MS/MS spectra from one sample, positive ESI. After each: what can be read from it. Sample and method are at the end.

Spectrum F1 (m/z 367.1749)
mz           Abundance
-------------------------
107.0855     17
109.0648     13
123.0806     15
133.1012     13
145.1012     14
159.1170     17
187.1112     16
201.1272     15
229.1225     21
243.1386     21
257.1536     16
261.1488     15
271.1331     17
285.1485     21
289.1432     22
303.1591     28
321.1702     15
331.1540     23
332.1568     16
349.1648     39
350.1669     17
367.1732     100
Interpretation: The ion is C19H27O7+. Elutes at 6.7 min.
Fragment ions: 107.0855 C8H11+; 109.0648 C7H9O+; 133.1012 C10H13+; 145.1012 C11H13+; 159.1170 C12H15+; 187.1112 C13H15O+; 201.1272 C14H17O+; 229.1225 C15H17O2+; 243.1386 C16H19O2+; 257.1536 C17H21O2+; 261.1488 C16H21O3+; 271.1331 C17H19O3+ (C2H8O4 lost); 285.1485 C18H21O3+ (CH6O4 lost); 289.1432 C17H21O4+ (C2H6O3 lost); 303.1591 C18H23O4+ (CH2O2 + H2O lost); 321.1702 C18H25O5+ (CH2O2 lost); 331.1540 C19H23O5+ (2 H2O lost); 349.1648 C19H25O6+ (H2O lost); 367.1732 C19H27O7+ (precursor)

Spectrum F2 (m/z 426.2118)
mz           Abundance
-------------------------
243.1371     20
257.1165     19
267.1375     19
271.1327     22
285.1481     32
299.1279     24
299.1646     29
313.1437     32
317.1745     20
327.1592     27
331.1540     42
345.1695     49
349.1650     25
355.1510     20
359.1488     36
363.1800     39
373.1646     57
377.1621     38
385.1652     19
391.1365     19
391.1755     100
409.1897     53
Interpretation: C21H32NO8+; most likely C21H28O8 as [M+NH4]+. No structure assigned. Elutes at 6.7 min.
Fragment ions: 243.1371 C16H19O2+; 267.1375 C18H19O2+; 285.1481 C18H21O3+; 299.1279 C18H19O4+; 299.1646 C19H23O3+; 313.1437 C19H21O4+; 317.1745 C19H25O4+; 327.1592 C20H23O4+ (CH9NO4 lost); 331.1540 C19H23O5+ (C2H9NO3 lost); 345.1695 C20H25O5+ (CH7NO3 lost); 349.1650 C19H25O6+ (C2H7NO2 lost); 359.1488 C20H23O6+ (CH9NO2 lost); 363.1800 C20H27O6+ (CH5NO2 lost); 373.1646 C21H25O6+ (2 H2O + NH3 lost); 391.1755 C21H27O7+ (H2O + NH3 lost)

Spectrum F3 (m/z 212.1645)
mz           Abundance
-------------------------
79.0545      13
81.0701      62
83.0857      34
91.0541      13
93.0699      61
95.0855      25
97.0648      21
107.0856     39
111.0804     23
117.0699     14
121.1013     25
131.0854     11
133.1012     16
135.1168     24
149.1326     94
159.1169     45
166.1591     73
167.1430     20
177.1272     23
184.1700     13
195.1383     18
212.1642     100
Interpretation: The ion is C12H22NO2+. Elutes at 6.6 min.
Fragment ions: 79.0545 C6H7+; 81.0701 C6H9+; 83.0857 C6H11+; 91.0541 C7H7+; 93.0699 C7H9+; 95.0855 C7H11+; 97.0648 C6H9O+; 107.0856 C8H11+; 111.0804 C7H11O+; 117.0699 C9H9+ (C3H13NO2 lost); 121.1013 C9H13+ (C3H9NO2 lost); 131.0854 C10H11+ (C2H11NO2 lost); 133.1012 C10H13+ (C2H9NO2 lost); 135.1168 C10H15+ (C2H7NO2 lost); 149.1326 C11H17+ (CH5NO2 lost); 159.1169 C12H15+ (2 H2O + NH3 lost); 166.1591 C11H20N+ (CH2O2 lost); 167.1430 C11H19O+ (CH3NO lost); 177.1272 C12H17O+ (H2O + NH3 lost); 184.1700 C11H22NO+ (CO lost); 195.1383 C12H19O2+ (NH3 lost); 212.1642 C12H22NO2+ (precursor)

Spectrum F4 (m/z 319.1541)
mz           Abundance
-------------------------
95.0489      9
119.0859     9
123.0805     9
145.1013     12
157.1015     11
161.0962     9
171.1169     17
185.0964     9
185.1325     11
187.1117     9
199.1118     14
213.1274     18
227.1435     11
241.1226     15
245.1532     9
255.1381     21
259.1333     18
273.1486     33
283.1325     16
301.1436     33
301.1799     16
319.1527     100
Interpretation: The ion is C18H23O5+. Elutes at 6.8 min.
Fragment ions: 95.0489 C6H7O+; 119.0859 C9H11+; 145.1013 C11H13+; 157.1015 C12H13+; 161.0962 C11H13O+; 171.1169 C13H15+; 185.0964 C13H13O+; 185.1325 C14H17+; 187.1117 C13H15O+; 199.1118 C14H15O+; 213.1274 C15H17O+; 227.1435 C16H19O+ (C2H4O4 lost); 241.1226 C16H17O2+ (C2H6O3 lost); 245.1532 C16H21O2+ (C2H2O3 lost); 255.1381 C17H19O2+ (CH2O2 + H2O lost); 259.1333 C16H19O3+ (C2H4O2 lost); 273.1486 C17H21O3+ (CH2O2 lost); 283.1325 C18H19O3+ (2 H2O lost); 301.1436 C18H21O4+ (H2O lost); 319.1527 C18H23O5+ (precursor)

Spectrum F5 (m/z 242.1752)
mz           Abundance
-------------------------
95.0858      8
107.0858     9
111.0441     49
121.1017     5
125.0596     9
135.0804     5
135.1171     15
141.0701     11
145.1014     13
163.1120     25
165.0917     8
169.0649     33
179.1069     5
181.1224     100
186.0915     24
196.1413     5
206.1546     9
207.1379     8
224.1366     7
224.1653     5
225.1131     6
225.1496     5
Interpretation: The ion is C13H24NO3+. Elutes at 6.9 min.
Fragment ions: 95.0858 C7H11+; 107.0858 C8H11+; 111.0441 C6H7O2+; 121.1017 C9H13+; 125.0596 C7H9O2+; 135.1171 C10H15+; 145.1014 C11H13+ (C2H11NO3 lost); 163.1120 C11H15O+ (C2H9NO2 lost); 165.0917 C10H13O2+ (C3H11NO lost); 179.1069 C11H15O2+ (C2H9NO lost); 181.1224 C11H17O2+ (C2H7NO lost); 206.1546 C13H20NO+ (2 H2O lost); 207.1379 C13H19O2+ (H2O + NH3 lost); 224.1653 C13H22NO2+ (H2O lost)

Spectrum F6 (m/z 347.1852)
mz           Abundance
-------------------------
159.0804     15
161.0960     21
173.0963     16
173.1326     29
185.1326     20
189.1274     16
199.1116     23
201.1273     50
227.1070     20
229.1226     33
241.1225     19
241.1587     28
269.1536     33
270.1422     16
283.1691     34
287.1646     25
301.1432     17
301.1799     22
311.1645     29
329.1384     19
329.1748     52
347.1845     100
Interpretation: The ion is C20H27O5+. Elutes at 6.8 min.
Fragment ions: 159.0804 C11H11O+; 161.0960 C11H13O+; 173.0963 C12H13O+; 173.1326 C13H17+; 185.1326 C14H17+; 189.1274 C13H17O+; 199.1116 C14H15O+; 201.1273 C14H17O+; 227.1070 C15H15O2+; 229.1226 C15H17O2+; 241.1225 C16H17O2+; 241.1587 C17H21O+; 269.1536 C18H21O2+ (C2H6O3 lost); 283.1691 C19H23O2+ (CH2O2 + H2O lost); 287.1646 C18H23O3+ (C2H4O2 lost); 301.1432 C18H21O4+ (C2H6O lost); 301.1799 C19H25O3+ (CH2O2 lost); 311.1645 C20H23O3+ (2 H2O lost); 329.1748 C20H25O4+ (H2O lost); 347.1845 C20H27O5+ (precursor)

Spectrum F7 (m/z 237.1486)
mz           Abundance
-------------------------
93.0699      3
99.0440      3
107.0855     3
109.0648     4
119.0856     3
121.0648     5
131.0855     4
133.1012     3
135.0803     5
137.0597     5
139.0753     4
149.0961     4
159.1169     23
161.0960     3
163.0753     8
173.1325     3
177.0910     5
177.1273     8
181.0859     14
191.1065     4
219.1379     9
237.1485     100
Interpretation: C14H21O3+; most likely C14H20O3 as [M+H]+. No structure assigned. Elutes at 6.6 min.
Fragment ions: 93.0699 C7H9+; 99.0440 C5H7O2+; 107.0855 C8H11+; 109.0648 C7H9O+; 119.0856 C9H11+; 121.0648 C8H9O+; 131.0855 C10H11+; 133.1012 C10H13+; 135.0803 C9H11O+; 137.0597 C8H9O2+; 139.0753 C8H11O2+ (C6H10O lost); 149.0961 C10H13O+ (C4H8O2 lost); 159.1169 C12H15+ (C2H6O3 lost); 161.0960 C11H13O+ (C3H8O2 lost); 163.0753 C10H11O2+ (C4H10O lost); 173.1325 C13H17+ (CH2O2 + H2O lost); 177.0910 C11H13O2+ (C3H8O lost); 177.1273 C12H17O+ (C2H4O2 lost); 181.0859 C10H13O3+ (C4H8 lost); 191.1065 C12H15O2+ (C2H6O lost); 219.1379 C14H19O2+ (H2O lost); 237.1485 C14H21O3+ (precursor)

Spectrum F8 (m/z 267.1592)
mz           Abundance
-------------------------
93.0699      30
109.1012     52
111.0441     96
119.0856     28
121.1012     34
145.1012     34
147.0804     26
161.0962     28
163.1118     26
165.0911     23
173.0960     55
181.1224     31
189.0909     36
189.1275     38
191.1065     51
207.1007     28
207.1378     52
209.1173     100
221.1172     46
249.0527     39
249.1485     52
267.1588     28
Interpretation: The ion is C15H23O4+. Elutes at 6.7 min.
Fragment ions: 93.0699 C7H9+; 109.1012 C8H13+; 111.0441 C6H7O2+; 119.0856 C9H11+; 121.1012 C9H13+; 145.1012 C11H13+; 147.0804 C10H11O+; 161.0962 C11H13O+; 163.1118 C11H15O+; 165.0911 C10H13O2+; 173.0960 C12H13O+ (C3H10O3 lost); 181.1224 C11H17O2+ (C4H6O2 lost); 189.0909 C12H13O2+ (C3H10O2 lost); 189.1275 C13H17O+ (C2H6O3 lost); 191.1065 C12H15O2+ (C3H8O2 lost); 207.1007 C12H15O3+ (C3H8O lost); 207.1378 C13H19O2+ (C2H4O2 lost); 209.1173 C12H17O3+ (C3H6O lost); 221.1172 C13H17O3+ (C2H6O lost); 249.1485 C15H21O3+ (H2O lost); 267.1588 C15H23O4+ (precursor)

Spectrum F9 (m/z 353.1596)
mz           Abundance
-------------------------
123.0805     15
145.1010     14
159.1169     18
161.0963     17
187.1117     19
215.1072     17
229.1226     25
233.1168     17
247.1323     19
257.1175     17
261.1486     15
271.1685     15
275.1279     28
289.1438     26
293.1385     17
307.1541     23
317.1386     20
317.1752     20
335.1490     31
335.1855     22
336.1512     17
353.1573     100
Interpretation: Unassigned. Elutes at 6.7 min.

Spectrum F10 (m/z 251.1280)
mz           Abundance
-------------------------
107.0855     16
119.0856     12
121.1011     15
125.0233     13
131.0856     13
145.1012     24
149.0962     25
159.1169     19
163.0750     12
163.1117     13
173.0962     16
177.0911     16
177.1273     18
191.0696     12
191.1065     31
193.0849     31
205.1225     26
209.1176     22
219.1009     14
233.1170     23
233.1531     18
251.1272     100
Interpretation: The ion is C14H19O4+. Elutes at 7.0 min.
Fragment ions: 107.0855 C8H11+; 119.0856 C9H11+; 121.1011 C9H13+; 125.0233 C6H5O3+; 131.0856 C10H11+; 145.1012 C11H13+; 149.0962 C10H13O+; 159.1169 C12H15+ (C2H4O4 lost); 163.0750 C10H11O2+ (C4H8O2 lost); 163.1117 C11H15O+ (C3H4O3 lost); 173.0962 C12H13O+ (C2H6O3 lost); 177.0911 C11H13O2+ (C3H6O2 lost); 177.1273 C12H17O+ (C2H2O3 lost); 191.0696 C11H11O3+ (C3H8O lost); 191.1065 C12H15O2+ (C2H4O2 lost); 205.1225 C13H17O2+ (CH2O2 lost); 209.1176 C12H17O3+ (C2H2O lost); 219.1009 C13H15O3+ (CH4O lost); 233.1170 C14H17O3+ (H2O lost); 251.1272 C14H19O4+ (precursor)

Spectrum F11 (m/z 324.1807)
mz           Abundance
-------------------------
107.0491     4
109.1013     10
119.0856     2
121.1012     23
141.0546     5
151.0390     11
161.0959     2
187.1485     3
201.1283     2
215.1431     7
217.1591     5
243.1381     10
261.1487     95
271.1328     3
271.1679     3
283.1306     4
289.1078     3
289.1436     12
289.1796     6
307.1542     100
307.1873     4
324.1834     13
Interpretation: C17H26NO5+; most likely C17H22O5 as [M+NH4]+. No structure assigned. Elutes at 6.9 min.
Fragment ions: 109.1013 C8H13+; 121.1012 C9H13+; 141.0546 C7H9O3+; 151.0390 C8H7O3+; 215.1431 C15H19O+; 217.1591 C15H21O+; 243.1381 C16H19O2+ (CH7NO3 lost); 261.1487 C16H21O3+ (CH5NO2 lost); 289.1436 C17H21O4+ (H2O + NH3 lost); 307.1542 C17H23O5+ (NH3 lost); 324.1834 C17H26NO5+ (precursor)

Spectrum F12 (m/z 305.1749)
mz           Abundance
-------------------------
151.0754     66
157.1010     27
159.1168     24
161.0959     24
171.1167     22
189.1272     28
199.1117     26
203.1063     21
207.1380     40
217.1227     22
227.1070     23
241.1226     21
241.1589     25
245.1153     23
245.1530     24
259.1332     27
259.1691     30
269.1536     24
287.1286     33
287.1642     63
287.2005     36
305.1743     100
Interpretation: Ion formula probably C18H25O4+. Elutes at 6.8 min.
Fragment ions: 151.0754 C9H11O2+; 157.1010 C12H13+; 159.1168 C12H15+; 161.0959 C11H13O+; 171.1167 C13H15+; 189.1272 C13H17O+; 199.1117 C14H15O+; 203.1063 C13H15O2+; 207.1380 C13H19O2+ (C5H6O2 lost); 217.1227 C14H17O2+ (C4H8O2 lost); 227.1070 C15H15O2+ (C3H10O2 lost); 241.1226 C16H17O2+ (C2H8O2 lost); 241.1589 C17H21O+ (CH2O2 + H2O lost); 245.1530 C16H21O2+ (C2H4O2 lost); 259.1332 C16H19O3+ (C2H6O lost); 259.1691 C17H23O2+ (CH2O2 lost); 269.1536 C18H21O2+ (2 H2O lost); 287.1642 C18H23O3+ (H2O lost); 305.1743 C18H25O4+ (precursor)

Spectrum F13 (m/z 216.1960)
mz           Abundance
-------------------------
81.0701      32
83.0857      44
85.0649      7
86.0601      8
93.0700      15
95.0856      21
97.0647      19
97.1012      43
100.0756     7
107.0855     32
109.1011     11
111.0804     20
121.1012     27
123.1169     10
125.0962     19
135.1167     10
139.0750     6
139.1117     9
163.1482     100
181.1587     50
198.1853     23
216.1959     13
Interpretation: The ion is C12H26NO2+. Elutes at 6.8 min.
Fragment ions: 81.0701 C6H9+; 83.0857 C6H11+; 85.0649 C5H9O+; 86.0601 C4H8NO+; 93.0700 C7H9+; 95.0856 C7H11+; 97.0647 C6H9O+; 97.1012 C7H13+; 100.0756 C5H10NO+; 107.0855 C8H11+; 109.1011 C8H13+; 111.0804 C7H11O+; 121.1012 C9H13+ (C3H13NO2 lost); 123.1169 C9H15+ (C3H11NO2 lost); 135.1167 C10H15+ (C2H11NO2 lost); 139.1117 C9H15O+ (C3H11NO lost); 163.1482 C12H19+ (2 H2O + NH3 lost); 181.1587 C12H21O+ (H2O + NH3 lost); 198.1853 C12H24NO+ (H2O lost); 216.1959 C12H26NO2+ (precursor)

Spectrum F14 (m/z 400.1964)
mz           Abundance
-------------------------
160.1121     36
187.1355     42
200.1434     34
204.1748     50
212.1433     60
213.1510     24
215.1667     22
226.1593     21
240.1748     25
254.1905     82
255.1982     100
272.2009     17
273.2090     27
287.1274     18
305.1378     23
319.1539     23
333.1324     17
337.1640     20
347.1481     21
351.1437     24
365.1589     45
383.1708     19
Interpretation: The ion is C19H30NO8+. Elutes at 6.7 min.
Fragment ions: 160.1121 C11H14N+; 187.1355 C13H17N+•; 200.1434 C14H18N+; 204.1748 C14H22N+; 212.1433 C15H18N+; 213.1510 C15H19N+•; 215.1667 C15H21N+•; 226.1593 C16H20N+; 240.1748 C17H22N+; 254.1905 C18H24N+; 287.1274 C17H19O4+; 305.1378 C17H21O5+ (C2H9NO3 lost); 319.1539 C18H23O5+ (CH7NO3 lost); 333.1324 C18H21O6+ (CH9NO2 lost); 337.1640 C18H25O6+ (CH5NO2 lost); 347.1481 C19H23O6+ (2 H2O + NH3 lost); 351.1437 C18H23O7+ (CH7NO lost); 365.1589 C19H25O7+ (H2O + NH3 lost); 383.1708 C19H27O8+ (NH3 lost)

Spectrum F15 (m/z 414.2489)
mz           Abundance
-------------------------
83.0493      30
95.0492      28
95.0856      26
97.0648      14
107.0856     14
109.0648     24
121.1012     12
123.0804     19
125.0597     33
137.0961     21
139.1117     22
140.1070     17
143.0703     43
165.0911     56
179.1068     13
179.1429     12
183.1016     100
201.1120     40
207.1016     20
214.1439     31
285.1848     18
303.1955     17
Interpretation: C21H36NO7+; most likely C21H35NO7 as [M+H]+. No structure assigned. Elutes at 7.0 min.
Fragment ions: 83.0493 C5H7O+; 95.0492 C6H7O+; 95.0856 C7H11+; 97.0648 C6H9O+; 107.0856 C8H11+; 109.0648 C7H9O+; 121.1012 C9H13+; 125.0597 C7H9O2+; 137.0961 C9H13O+; 139.1117 C9H15O+; 140.1070 C8H14NO+; 143.0703 C7H11O3+; 165.0911 C10H13O2+; 179.1068 C11H15O2+; 179.1429 C12H19O+; 183.1016 C10H15O3+; 201.1120 C10H17O4+; 207.1016 C12H15O3+; 214.1439 C11H20NO3+; 285.1848 C19H25O2+; 303.1955 C19H27O3+

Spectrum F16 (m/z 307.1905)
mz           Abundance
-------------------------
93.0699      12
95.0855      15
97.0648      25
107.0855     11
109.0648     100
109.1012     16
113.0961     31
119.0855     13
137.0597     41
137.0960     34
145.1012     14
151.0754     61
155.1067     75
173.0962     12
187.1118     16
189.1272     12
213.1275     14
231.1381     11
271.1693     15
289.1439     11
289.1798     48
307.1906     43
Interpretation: The ion is C18H27O4+. Elutes at 6.7 min.
Fragment ions: 93.0699 C7H9+; 95.0855 C7H11+; 97.0648 C6H9O+; 107.0855 C8H11+; 109.0648 C7H9O+; 109.1012 C8H13+; 113.0961 C7H13O+; 119.0855 C9H11+; 137.0597 C8H9O2+; 137.0960 C9H13O+; 145.1012 C11H13+; 151.0754 C9H11O2+; 155.1067 C9H15O2+; 173.0962 C12H13O+; 187.1118 C13H15O+; 189.1272 C13H17O+; 213.1275 C15H17O+ (C3H10O3 lost); 231.1381 C15H19O2+ (C3H8O2 lost); 271.1693 C18H23O2+ (2 H2O lost); 289.1798 C18H25O3+ (H2O lost); 307.1906 C18H27O4+ (precursor)

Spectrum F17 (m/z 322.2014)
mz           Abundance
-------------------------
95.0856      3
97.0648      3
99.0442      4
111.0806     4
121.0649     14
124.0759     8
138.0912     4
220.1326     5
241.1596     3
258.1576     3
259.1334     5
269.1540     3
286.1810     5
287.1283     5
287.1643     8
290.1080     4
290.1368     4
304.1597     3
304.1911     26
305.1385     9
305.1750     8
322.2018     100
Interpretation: The ion is C18H28NO4+. Elutes at 7.1 min.
Fragment ions: 95.0856 C7H11+; 97.0648 C6H9O+; 99.0442 C5H7O2+; 111.0806 C7H11O+; 121.0649 C8H9O+; 124.0759 C7H10NO+; 138.0912 C8H12NO+; 220.1326 C13H18NO2+; 241.1596 C17H21O+ (CH7NO3 lost); 259.1334 C16H19O3+ (C2H9NO lost); 269.1540 C18H21O2+ (2 H2O + NH3 lost); 286.1810 C18H24NO2+ (2 H2O lost); 287.1643 C18H23O3+ (H2O + NH3 lost); 304.1911 C18H26NO3+ (H2O lost); 305.1750 C18H25O4+ (NH3 lost); 322.2018 C18H28NO4+ (precursor)

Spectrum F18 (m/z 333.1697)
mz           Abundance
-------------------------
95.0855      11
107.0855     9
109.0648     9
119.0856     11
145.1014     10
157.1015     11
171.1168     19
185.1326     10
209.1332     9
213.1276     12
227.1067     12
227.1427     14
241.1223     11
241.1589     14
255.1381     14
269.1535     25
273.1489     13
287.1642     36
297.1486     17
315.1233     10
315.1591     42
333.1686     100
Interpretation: The ion is C19H25O5+. Elutes at 7.1 min.
Fragment ions: 95.0855 C7H11+; 107.0855 C8H11+; 109.0648 C7H9O+; 119.0856 C9H11+; 145.1014 C11H13+; 157.1015 C12H13+; 171.1168 C13H15+; 185.1326 C14H17+; 209.1332 C16H17+; 213.1276 C15H17O+; 227.1067 C15H15O2+; 227.1427 C16H19O+; 241.1223 C16H17O2+ (C3H8O3 lost); 241.1589 C17H21O+ (C2H4O4 lost); 255.1381 C17H19O2+ (C2H6O3 lost); 269.1535 C18H21O2+ (CH2O2 + H2O lost); 273.1489 C17H21O3+ (C2H4O2 lost); 287.1642 C18H23O3+ (CH2O2 lost); 297.1486 C19H21O3+ (2 H2O lost); 315.1591 C19H23O4+ (H2O lost); 333.1686 C19H25O5+ (precursor)

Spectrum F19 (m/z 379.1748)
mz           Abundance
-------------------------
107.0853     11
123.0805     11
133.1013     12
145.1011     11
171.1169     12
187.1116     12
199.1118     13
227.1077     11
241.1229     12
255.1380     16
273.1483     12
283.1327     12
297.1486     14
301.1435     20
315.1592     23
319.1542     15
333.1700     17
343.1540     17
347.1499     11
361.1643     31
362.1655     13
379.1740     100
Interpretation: C20H27O7+; most likely C20H26O7 as [M+H]+. No structure assigned. Elutes at 7.0 min.
Fragment ions: 107.0853 C8H11+; 133.1013 C10H13+; 145.1011 C11H13+; 171.1169 C13H15+; 187.1116 C13H15O+; 199.1118 C14H15O+; 227.1077 C15H15O2+; 241.1229 C16H17O2+; 255.1380 C17H19O2+; 273.1483 C17H21O3+; 283.1327 C18H19O3+ (C2H8O4 lost); 297.1486 C19H21O3+ (CH6O4 lost); 301.1435 C18H21O4+ (C2H6O3 lost); 315.1592 C19H23O4+ (CH2O2 + H2O lost); 319.1542 C18H23O5+ (C2H4O2 lost); 333.1700 C19H25O5+ (CH2O2 lost); 343.1540 C20H23O5+ (2 H2O lost); 347.1499 C19H23O6+ (CH4O lost); 361.1643 C20H25O6+ (H2O lost); 379.1740 C20H27O7+ (precursor)

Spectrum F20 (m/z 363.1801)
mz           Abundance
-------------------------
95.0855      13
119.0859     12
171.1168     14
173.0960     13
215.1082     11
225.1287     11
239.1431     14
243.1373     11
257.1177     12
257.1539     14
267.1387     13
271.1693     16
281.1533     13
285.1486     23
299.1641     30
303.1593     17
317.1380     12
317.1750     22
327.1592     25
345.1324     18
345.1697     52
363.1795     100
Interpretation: C20H27O6+; most likely C20H26O6 as [M+H]+. No structure assigned. Elutes at 6.8 min.
Fragment ions: 95.0855 C7H11+; 119.0859 C9H11+; 171.1168 C13H15+; 173.0960 C12H13O+; 239.1431 C17H19O+; 243.1373 C16H19O2+; 257.1177 C16H17O3+; 257.1539 C17H21O2+; 267.1387 C18H19O2+ (C2H8O4 lost); 271.1693 C18H23O2+ (C2H4O4 lost); 281.1533 C19H21O2+ (CH6O4 lost); 285.1486 C18H21O3+ (C2H6O3 lost); 299.1641 C19H23O3+ (CH2O2 + H2O lost); 303.1593 C18H23O4+ (C2H4O2 lost); 317.1380 C18H21O5+ (C2H6O lost); 317.1750 C19H25O4+ (CH2O2 lost); 327.1592 C20H23O4+ (2 H2O lost); 345.1697 C20H25O5+ (H2O lost); 363.1795 C20H27O6+ (precursor)

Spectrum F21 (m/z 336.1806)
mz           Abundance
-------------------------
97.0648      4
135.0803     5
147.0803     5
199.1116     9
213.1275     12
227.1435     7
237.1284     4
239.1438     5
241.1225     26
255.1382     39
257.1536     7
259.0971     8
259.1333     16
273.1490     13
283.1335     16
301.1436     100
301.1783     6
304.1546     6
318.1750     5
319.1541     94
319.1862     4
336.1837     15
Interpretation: C18H26NO5+; most likely C18H22O5 as [M+NH4]+. No structure assigned. Elutes at 7.0 min.
Fragment ions: 135.0803 C9H11O+; 147.0803 C10H11O+; 199.1116 C14H15O+; 213.1275 C15H17O+; 227.1435 C16H19O+; 237.1284 C17H17O+ (CH9NO4 lost); 239.1438 C17H19O+ (CH7NO4 lost); 241.1225 C16H17O2+ (C2H9NO3 lost); 255.1382 C17H19O2+ (CH7NO3 lost); 257.1536 C17H21O2+ (CH5NO3 lost); 259.0971 C15H15O4+ (C3H11NO lost); 259.1333 C16H19O3+ (C2H7NO2 lost); 273.1490 C17H21O3+ (CH5NO2 lost); 283.1335 C18H19O3+ (2 H2O + NH3 lost); 301.1436 C18H21O4+ (H2O + NH3 lost); 304.1546 C17H22NO4+ (CH4O lost); 319.1541 C18H23O5+ (NH3 lost); 336.1837 C18H26NO5+ (precursor)

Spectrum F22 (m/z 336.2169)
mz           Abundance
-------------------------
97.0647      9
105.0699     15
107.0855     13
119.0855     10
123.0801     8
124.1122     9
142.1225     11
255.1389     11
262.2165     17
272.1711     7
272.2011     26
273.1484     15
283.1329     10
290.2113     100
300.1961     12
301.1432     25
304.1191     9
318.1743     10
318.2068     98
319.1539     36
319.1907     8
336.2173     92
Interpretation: The ion is C19H30NO4+. Elutes at 6.8 min.
Fragment ions: 97.0647 C6H9O+; 105.0699 C8H9+; 107.0855 C8H11+; 119.0855 C9H11+; 124.1122 C8H14N+; 142.1225 C8H16NO+; 255.1389 C17H19O2+ (C2H11NO2 lost); 262.2165 C17H28NO+ (C2H2O3 lost); 272.2011 C18H26NO+ (CH2O2 + H2O lost); 273.1484 C17H21O3+ (C2H9NO lost); 290.2113 C18H28NO2+ (CH2O2 lost); 300.1961 C19H26NO2+ (2 H2O lost); 318.2068 C19H28NO3+ (H2O lost); 319.1907 C19H27O4+ (NH3 lost); 336.2173 C19H30NO4+ (precursor)

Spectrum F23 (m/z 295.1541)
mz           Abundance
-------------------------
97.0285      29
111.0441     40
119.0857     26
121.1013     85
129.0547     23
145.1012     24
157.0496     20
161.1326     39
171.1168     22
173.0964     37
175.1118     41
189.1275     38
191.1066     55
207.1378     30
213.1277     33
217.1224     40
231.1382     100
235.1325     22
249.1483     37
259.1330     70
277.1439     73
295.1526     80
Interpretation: C16H23O5+; most likely C16H22O5 as [M+H]+. No structure assigned. Elutes at 6.9 min.
Fragment ions: 97.0285 C5H5O2+; 111.0441 C6H7O2+; 119.0857 C9H11+; 121.1013 C9H13+; 129.0547 C6H9O3+; 145.1012 C11H13+; 157.0496 C7H9O4+; 161.1326 C12H17+; 171.1168 C13H15+; 173.0964 C12H13O+; 175.1118 C12H15O+; 189.1275 C13H17O+; 191.1066 C12H15O2+; 207.1378 C13H19O2+ (C3H4O3 lost); 213.1277 C15H17O+ (CH6O4 lost); 217.1224 C14H17O2+ (C2H6O3 lost); 231.1382 C15H19O2+ (CH2O2 + H2O lost); 235.1325 C14H19O3+ (C2H4O2 lost); 249.1483 C15H21O3+ (CH2O2 lost); 259.1330 C16H19O3+ (2 H2O lost); 277.1439 C16H21O4+ (H2O lost); 295.1526 C16H23O5+ (precursor)

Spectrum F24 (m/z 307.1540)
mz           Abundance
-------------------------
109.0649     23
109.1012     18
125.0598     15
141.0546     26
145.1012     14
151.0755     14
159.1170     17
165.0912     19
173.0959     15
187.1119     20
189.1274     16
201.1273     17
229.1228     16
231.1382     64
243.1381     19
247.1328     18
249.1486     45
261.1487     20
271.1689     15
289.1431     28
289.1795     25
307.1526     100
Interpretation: The ion is C17H23O5+. Elutes at 7.1 min.
Fragment ions: 109.0649 C7H9O+; 109.1012 C8H13+; 125.0598 C7H9O2+; 141.0546 C7H9O3+; 145.1012 C11H13+; 151.0755 C9H11O2+; 159.1170 C12H15+; 165.0912 C10H13O2+; 173.0959 C12H13O+; 187.1119 C13H15O+; 189.1274 C13H17O+; 201.1273 C14H17O+; 229.1228 C15H17O2+ (C2H6O3 lost); 231.1382 C15H19O2+ (C2H4O3 lost); 243.1381 C16H19O2+ (CH2O2 + H2O lost); 247.1328 C15H19O3+ (C2H4O2 lost); 249.1486 C15H21O3+ (C2H2O2 lost); 261.1487 C16H21O3+ (CH2O2 lost); 289.1431 C17H21O4+ (H2O lost); 307.1526 C17H23O5+ (precursor)

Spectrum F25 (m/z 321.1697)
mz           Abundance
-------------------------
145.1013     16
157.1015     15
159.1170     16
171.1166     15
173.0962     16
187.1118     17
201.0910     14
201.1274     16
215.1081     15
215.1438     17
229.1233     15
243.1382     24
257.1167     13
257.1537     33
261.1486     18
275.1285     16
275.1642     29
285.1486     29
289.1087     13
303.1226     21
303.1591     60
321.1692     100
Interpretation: The ion is C18H25O5+. Elutes at 6.7 min.
Fragment ions: 145.1013 C11H13+; 157.1015 C12H13+; 159.1170 C12H15+; 171.1166 C13H15+; 173.0962 C12H13O+; 187.1118 C13H15O+; 201.0910 C13H13O2+; 201.1274 C14H17O+; 215.1438 C15H19O+; 229.1233 C15H17O2+ (C3H8O3 lost); 243.1382 C16H19O2+ (C2H6O3 lost); 257.1167 C16H17O3+ (C2H8O2 lost); 257.1537 C17H21O2+ (CH2O2 + H2O lost); 261.1486 C16H21O3+ (C2H4O2 lost); 275.1285 C16H19O4+ (C2H6O lost); 275.1642 C17H23O3+ (CH2O2 lost); 285.1486 C18H21O3+ (2 H2O lost); 303.1591 C18H23O4+ (H2O lost); 321.1692 C18H25O5+ (precursor)

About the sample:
Source given for the study: environmental samples
Mass spectrometer: Q Exactive
Preparation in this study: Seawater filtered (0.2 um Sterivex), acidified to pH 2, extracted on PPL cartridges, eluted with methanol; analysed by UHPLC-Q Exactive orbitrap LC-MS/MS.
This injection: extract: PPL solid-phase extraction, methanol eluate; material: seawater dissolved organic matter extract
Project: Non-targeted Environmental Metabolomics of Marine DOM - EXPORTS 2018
